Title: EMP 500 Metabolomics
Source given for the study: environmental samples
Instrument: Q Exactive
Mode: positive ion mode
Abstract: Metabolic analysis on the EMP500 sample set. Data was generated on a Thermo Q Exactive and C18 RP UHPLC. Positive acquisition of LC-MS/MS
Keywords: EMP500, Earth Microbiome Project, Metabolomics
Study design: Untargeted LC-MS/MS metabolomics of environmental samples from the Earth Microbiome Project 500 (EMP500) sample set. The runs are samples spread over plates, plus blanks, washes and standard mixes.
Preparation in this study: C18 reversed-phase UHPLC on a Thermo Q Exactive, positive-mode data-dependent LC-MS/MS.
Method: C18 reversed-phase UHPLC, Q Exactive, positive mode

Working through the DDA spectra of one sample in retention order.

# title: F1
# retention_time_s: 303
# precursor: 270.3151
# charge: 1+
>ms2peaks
270.3152 <100> [precursor] 57.0703 <29> [C4H9+] 71.0858 <27> [C5H11+] 80.9479 <24>
85.1013 <17> [C6H13+] 133.0859 <10> 109.0284 <9> 82.9450 <8>
89.0595 <3> 83.0856 <3> [C6H11+] 81.0339 <2> 81.0699 <2>
127.0391 <2> 87.0439 <2> 69.0702 <2> [C5H9+] 253.0724 <2>
224.9314 <2> 223.9956 <2>
Interpretation: Ion formula C18H40N+; adduct and structure open. Class: Organonitrogen compounds. Estimated probability 1.00.

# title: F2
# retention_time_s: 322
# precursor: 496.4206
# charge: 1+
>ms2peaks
89.0597 <100> 133.0859 <64> 283.1744 <51> [C12H27O7+] 177.1122 <17>
80.9480 <11> 437.2343 <11> 438.2410 <6> 239.1495 <4> [C10H23O6+]
284.1795 <4> 195.1230 <4> 82.9453 <2>
Interpretation: Ion C26H58NO7+, likely [M+NH4]+ of C26H54O7; structure open. Class: Organooxygen compounds. Estimated probability 0.90.
Chance of each structure for C26H54O7 [M+NH4]+: 3,6,9,12,15,18-Hexaoxadotriacontan-1-ol, CCCCCCCCCCCCCCOCCOCCOCCOCCOCCOCCO, p=0.30; CCCCCCCCCCCCC(C)OCCOCCOCCOCCOCCOCCO (in silico), p=0.07; something else, p=0.63

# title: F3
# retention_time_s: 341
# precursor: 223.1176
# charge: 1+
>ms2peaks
73.0286 <100> [C3H5O2+] 89.0597 <62> [C4H9O2+] 155.9747 <32> 200.9724 <29>
177.9563 <21> 133.0858 <20> 195.1227 <11> [C8H19O5+ (loss of CO)] 156.9824 <11>
137.9641 <7> 174.9929 <7> 82.9449 <6> 164.9200 <5>
132.9588 <5> 73.0650 <5> [C4H9O+] 113.9633 <4> 107.0700 <3>
117.0911 <3> 141.9592 <3>
Interpretation: Ion C9H19O6+, likely [M+H]+ of C9H18O6; structure open. Class: Carboxylic acids and derivatives. Estimated probability 0.93.
Chance of each structure for C9H18O6 [M+H]+: 2-[2-[2-(2-hydroxyethoxy)ethoxy]ethoxy]ethyl formate, O=COCCOCCOCCOCCO, p=0.62; something else, p=0.38

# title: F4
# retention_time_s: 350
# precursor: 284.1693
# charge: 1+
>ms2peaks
89.0597 <100> [C4H9O2+] 133.0859 <61> 239.1488 <57> [C10H23O6+ (loss of CH3NO)] 73.0286 <52> [C3H5O2+]
177.1121 <10> [C8H17O4+] 184.8889 <9> 80.9480 <7> 267.1434 <7> [C11H23O7+ (loss of NH3)]
151.0963 <5> [C6H15O4+] 90.0630 <4> 195.1221 <4> 233.8989 <3>
107.0702 <3> 134.0890 <3> 240.1522 <3> 237.9227 <3>
87.0442 <2> 261.8948 <2>
Interpretation: Ion C11H26NO7+, likely [M+NH4]+ of C11H22O7; structure open. Class: Carboxylic acids and derivatives. Estimated probability 0.93.
Chance of each structure for C11H22O7 [M+NH4]+: O=COCCOCCOCCOCCOCCO (in silico), p=0.21; something else, p=0.79

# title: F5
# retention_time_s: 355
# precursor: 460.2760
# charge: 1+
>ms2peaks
89.0597 <100> [C4H9O2+] 133.0859 <53> 73.0286 <47> [C3H5O2+] 177.1121 <14> [C8H17O4+]
80.9479 <10> 415.2535 <7> [C18H39O10+ (loss of CH3NO)] 87.0441 <7> [C4H7O2+] 90.0631 <5>
82.9449 <4> 134.0893 <4> 205.1071 <4> 447.3455 <3>
107.0702 <2>
Interpretation: Ion C19H42NO11+, likely [M+NH4]+ of C19H38O11; structure open. Class: Carboxylic acids and derivatives. Estimated probability 0.96.
Chance of each structure for C19H38O11 [M+NH4]+: O=COCCOCCOCCOCCOCCOCCOCCOCCOCCO (in silico), p=0.21; something else, p=0.79
